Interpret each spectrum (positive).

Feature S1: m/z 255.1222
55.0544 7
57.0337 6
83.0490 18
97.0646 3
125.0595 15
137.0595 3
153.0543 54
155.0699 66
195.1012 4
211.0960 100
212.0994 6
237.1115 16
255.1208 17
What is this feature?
Ion C13H19O5+, likely [M+H]+ of C13H18O5; structure open. Confidence 0.99. Retention time: 170 s.
Chance of each structure for C13H18O5 [M+H]+: Cc1c(O)cc(C(C)C(=O)C(C)C(C)O)oc1=O (in silico): 12%; other: 88%
Annotated peaks: m/z 55.0544 C4H7+; m/z 57.0337 C3H5O+; m/z 83.0490 C5H7O+; m/z 125.0595 C7H9O2+; m/z 153.0543 C8H9O3+; m/z 155.0699 C8H11O3+; m/z 195.1012 C11H15O3+; m/z 211.0960 C11H15O4+; m/z 237.1115 C13H17O4+; m/z 255.1208 C13H19O5+ precursor

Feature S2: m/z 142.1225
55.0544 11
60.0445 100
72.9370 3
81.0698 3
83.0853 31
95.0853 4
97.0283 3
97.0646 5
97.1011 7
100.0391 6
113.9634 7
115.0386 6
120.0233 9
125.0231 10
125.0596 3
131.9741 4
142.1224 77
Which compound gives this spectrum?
Ion C8H16NO+, likely [M+H]+ of C8H15NO; structure open. Confidence 0.92. Retention time: 171 s.
Chance of each structure for C8H15NO [M+H]+: N-Cyclohexylacetamide, CC(=O)NC1CCCCC1: 47%; other: 53%
Annotated peaks: m/z 55.0544 C4H7+; m/z 60.0445 C2H6NO+; m/z 83.0853 C6H11+; m/z 97.0646 C6H9O+; m/z 97.1011 C7H13+; m/z 142.1224 C8H16NO+ precursor

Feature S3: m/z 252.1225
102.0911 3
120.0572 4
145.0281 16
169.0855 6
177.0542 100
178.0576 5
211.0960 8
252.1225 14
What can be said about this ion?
The ion is C13H18NO4+. Confidence 0.98. Retention time: 174 s.
Annotated peaks: m/z 169.0855 C9H13O3+; m/z 177.0542 C10H9O3+; m/z 211.0960 C11H15O4+; m/z 252.1225 C13H18NO4+ precursor

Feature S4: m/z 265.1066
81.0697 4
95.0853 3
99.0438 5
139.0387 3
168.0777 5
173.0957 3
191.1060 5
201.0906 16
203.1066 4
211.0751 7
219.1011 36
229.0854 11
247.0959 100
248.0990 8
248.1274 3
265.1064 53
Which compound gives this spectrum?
Ion C14H17O5+, likely [M+H]+ of C14H16O5; structure open. Confidence 0.86. Retention time: 177 s.
Chance of each structure for C14H16O5 [M+H]+: CC(=CCc1cc(C(=O)O)ccc1O)CCC(=O)O (in silico): 11%; other: 89%
Annotated peaks: m/z 99.0438 C5H7O2+; m/z 191.1060 C12H15O2+; m/z 201.0906 C13H13O2+; m/z 211.0751 C14H11O2+; m/z 219.1011 C13H15O3+; m/z 229.0854 C14H13O3+; m/z 247.0959 C14H15O4+; m/z 265.1064 C14H17O5+ precursor

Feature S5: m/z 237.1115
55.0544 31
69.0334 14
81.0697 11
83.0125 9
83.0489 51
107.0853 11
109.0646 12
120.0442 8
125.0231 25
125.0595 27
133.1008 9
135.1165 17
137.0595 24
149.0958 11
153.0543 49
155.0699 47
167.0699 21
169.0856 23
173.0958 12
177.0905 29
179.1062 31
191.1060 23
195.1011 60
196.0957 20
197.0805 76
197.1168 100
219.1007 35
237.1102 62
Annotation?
Ion C13H17O4+, likely [M+H]+ of C13H16O4; structure open. Confidence 0.82. Retention time: 177 s.
Chance of each structure for C13H16O4 [M+H]+: CC=C(C)C(=O)C(C)c1cc(O)c(C)c(=O)o1 (in silico): 19%; CC1(C)CC(=O)C2=C(C1)OC1OC(=O)CC21C: 3%; other: 78%
Annotated peaks: m/z 55.0544 C4H7+; m/z 69.0334 C4H5O+; m/z 81.0697 C6H9+; m/z 83.0125 C4H3O2+; m/z 83.0489 C5H7O+; m/z 107.0853 C8H11+; m/z 109.0646 C7H9O+; m/z 125.0231 C6H5O3+; m/z 125.0595 C7H9O2+; m/z 133.1008 C10H13+; m/z 135.1165 C10H15+; m/z 137.0595 C8H9O2+; m/z 149.0958 C10H13O+; m/z 153.0543 C8H9O3+; m/z 155.0699 C8H11O3+; m/z 167.0699 C9H11O3+; m/z 169.0856 C9H13O3+; m/z 173.0958 C12H13O+; m/z 177.0905 C11H13O2+; m/z 179.1062 C11H15O2+; m/z 191.1060 C12H15O2+; m/z 195.1011 C11H15O3+; m/z 197.0805 C10H13O4+; m/z 219.1007 C13H15O3+; m/z 237.1102 C13H17O4+ precursor

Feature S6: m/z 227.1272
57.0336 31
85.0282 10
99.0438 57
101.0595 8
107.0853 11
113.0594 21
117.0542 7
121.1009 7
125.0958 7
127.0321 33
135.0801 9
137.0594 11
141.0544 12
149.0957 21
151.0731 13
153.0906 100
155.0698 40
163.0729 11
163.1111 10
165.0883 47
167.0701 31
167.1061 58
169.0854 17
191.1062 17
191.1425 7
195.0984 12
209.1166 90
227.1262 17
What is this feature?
Ion C12H19O4+, likely [M+H]+ of C12H18O4; structure open. Confidence 0.96. Retention time: 178 s.
Annotated peaks: m/z 57.0336 C3H5O+; m/z 85.0282 C4H5O2+; m/z 99.0438 C5H7O2+; m/z 101.0595 C5H9O2+; m/z 107.0853 C8H11+; m/z 113.0594 C6H9O2+; m/z 117.0542 C5H9O3+; m/z 121.1009 C9H13+; m/z 125.0958 C8H13O+; m/z 135.0801 C9H11O+; m/z 137.0594 C8H9O2+; m/z 141.0544 C7H9O3+; m/z 149.0957 C10H13O+; m/z 153.0906 C9H13O2+; m/z 155.0698 C8H11O3+; m/z 163.1111 C11H15O+; m/z 167.0701 C9H11O3+; m/z 167.1061 C10H15O2+; m/z 169.0854 C9H13O3+; m/z 191.1062 C12H15O2+; m/z 209.1166 C12H17O3+; m/z 227.1262 C12H19O4+ precursor

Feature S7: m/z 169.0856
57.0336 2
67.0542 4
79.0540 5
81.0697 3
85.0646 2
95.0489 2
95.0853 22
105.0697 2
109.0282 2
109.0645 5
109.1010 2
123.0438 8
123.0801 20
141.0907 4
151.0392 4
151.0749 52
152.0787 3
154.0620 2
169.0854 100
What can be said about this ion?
The ion is C9H13O3+. Confidence 1.00. May be an in-source fragment of S5. Retention time: 179 s.
Annotated peaks: m/z 57.0336 C3H5O+; m/z 67.0542 C5H7+; m/z 79.0540 C6H7+; m/z 81.0697 C6H9+; m/z 95.0489 C6H7O+; m/z 95.0853 C7H11+; m/z 109.0645 C7H9O+; m/z 123.0438 C7H7O2+; m/z 123.0801 C8H11O+; m/z 141.0907 C8H13O2+; m/z 151.0749 C9H11O2+; m/z 169.0854 C9H13O3+ precursor

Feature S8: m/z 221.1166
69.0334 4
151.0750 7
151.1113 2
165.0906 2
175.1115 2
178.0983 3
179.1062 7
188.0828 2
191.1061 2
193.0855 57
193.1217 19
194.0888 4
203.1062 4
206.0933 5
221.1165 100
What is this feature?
The ion is C13H17O3+. Confidence 1.00. Retention time: 183 s.
Annotated peaks: m/z 69.0334 C4H5O+; m/z 151.0750 C9H11O2+; m/z 179.1062 C11H15O2+; m/z 191.1061 C12H15O2+; m/z 193.0855 C11H13O3+; m/z 193.1217 C12H17O2+; m/z 203.1062 C13H15O2+; m/z 221.1165 C13H17O3+ precursor

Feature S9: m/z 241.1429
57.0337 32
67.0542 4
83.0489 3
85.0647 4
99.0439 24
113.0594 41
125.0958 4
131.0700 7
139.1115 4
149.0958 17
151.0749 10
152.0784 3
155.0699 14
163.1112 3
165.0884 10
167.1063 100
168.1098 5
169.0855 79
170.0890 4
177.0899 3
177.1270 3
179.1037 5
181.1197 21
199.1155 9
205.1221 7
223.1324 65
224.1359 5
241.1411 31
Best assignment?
Ion C13H21O4+, likely [M+H]+ of C13H20O4; structure open. Confidence 0.97. Retention time: 184 s.
Annotated peaks: m/z 57.0337 C3H5O+; m/z 99.0439 C5H7O2+; m/z 113.0594 C6H9O2+; m/z 131.0700 C6H11O3+; m/z 139.1115 C9H15O+; m/z 149.0958 C10H13O+; m/z 151.0749 C9H11O2+; m/z 155.0699 C8H11O3+; m/z 167.1063 C10H15O2+; m/z 169.0855 C9H13O3+; m/z 205.1221 C13H17O2+; m/z 223.1324 C13H19O3+; m/z 241.1411 C13H21O4+ precursor

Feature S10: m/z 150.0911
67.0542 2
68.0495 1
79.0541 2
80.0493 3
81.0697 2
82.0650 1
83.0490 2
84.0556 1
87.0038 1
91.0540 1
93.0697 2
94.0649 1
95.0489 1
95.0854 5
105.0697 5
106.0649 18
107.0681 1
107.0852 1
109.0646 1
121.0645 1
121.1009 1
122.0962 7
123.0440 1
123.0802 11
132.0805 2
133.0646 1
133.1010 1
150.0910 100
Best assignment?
The ion is C9H12NO+. Confidence 0.99. Retention time: 188 s.
Annotated peaks: m/z 67.0542 C5H7+; m/z 68.0495 C4H6N+; m/z 79.0541 C6H7+; m/z 80.0493 C5H6N+; m/z 81.0697 C6H9+; m/z 82.0650 C5H8N+; m/z 83.0490 C5H7O+; m/z 91.0540 C7H7+; m/z 93.0697 C7H9+; m/z 94.0649 C6H8N+; m/z 95.0489 C6H7O+; m/z 95.0854 C7H11+; m/z 105.0697 C8H9+; m/z 106.0649 C7H8N+; m/z 107.0852 C8H11+; m/z 109.0646 C7H9O+; m/z 121.0645 C8H9O+; m/z 122.0962 C8H12N+; m/z 123.0802 C8H11O+; m/z 132.0805 C9H10N+; m/z 133.0646 C9H9O+; m/z 150.0910 C9H12NO+ precursor

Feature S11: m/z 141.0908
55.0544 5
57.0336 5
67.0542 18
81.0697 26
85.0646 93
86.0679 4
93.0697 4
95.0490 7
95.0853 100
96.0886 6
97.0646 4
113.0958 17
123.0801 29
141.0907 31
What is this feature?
Ion C8H13O2+, likely [M+H]+ of C8H12O2; structure open. Confidence 0.75. Retention time: 190 s.
Annotated peaks: m/z 55.0544 C4H7+; m/z 57.0336 C3H5O+; m/z 67.0542 C5H7+; m/z 81.0697 C6H9+; m/z 85.0646 C5H9O+; m/z 93.0697 C7H9+; m/z 95.0490 C6H7O+; m/z 95.0853 C7H11+; m/z 113.0958 C7H13O+; m/z 123.0801 C8H11O+; m/z 141.0907 C8H13O2+ precursor

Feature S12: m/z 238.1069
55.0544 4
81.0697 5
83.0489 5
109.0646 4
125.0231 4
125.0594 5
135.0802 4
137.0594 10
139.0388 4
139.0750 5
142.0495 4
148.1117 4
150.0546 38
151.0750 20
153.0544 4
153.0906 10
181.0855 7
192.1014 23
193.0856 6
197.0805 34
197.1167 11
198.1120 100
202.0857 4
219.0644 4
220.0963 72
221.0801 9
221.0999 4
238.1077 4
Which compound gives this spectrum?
The ion is C12H16NO4+. Confidence 0.99. Retention time: 190 s.
Annotated peaks: m/z 81.0697 C6H9+; m/z 83.0489 C5H7O+; m/z 109.0646 C7H9O+; m/z 125.0231 C6H5O3+; m/z 125.0594 C7H9O2+; m/z 135.0802 C9H11O+; m/z 137.0594 C8H9O2+; m/z 139.0388 C7H7O3+; m/z 139.0750 C8H11O2+; m/z 148.1117 C10H14N+; m/z 150.0546 C8H8NO2+; m/z 151.0750 C9H11O2+; m/z 153.0906 C9H13O2+; m/z 181.0855 C10H13O3+; m/z 192.1014 C11H14NO2+; m/z 193.0856 C11H13O3+; m/z 197.0805 C10H13O4+; m/z 202.0857 C12H12NO2+; m/z 220.0963 C12H14NO3+; m/z 221.0801 C12H13O4+; m/z 238.1077 C12H16NO4+ precursor

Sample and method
Source given for the study: Alternaria
Acquired on: Q Exactive
Study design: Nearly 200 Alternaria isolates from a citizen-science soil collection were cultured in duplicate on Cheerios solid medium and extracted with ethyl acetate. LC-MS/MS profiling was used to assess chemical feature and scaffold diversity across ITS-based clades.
Time: 3 weeks
Material: fungal culture extract
Method: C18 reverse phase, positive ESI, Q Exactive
Extract: ethyl acetate
Data set: Chemical and Genetic Fungal Diversity
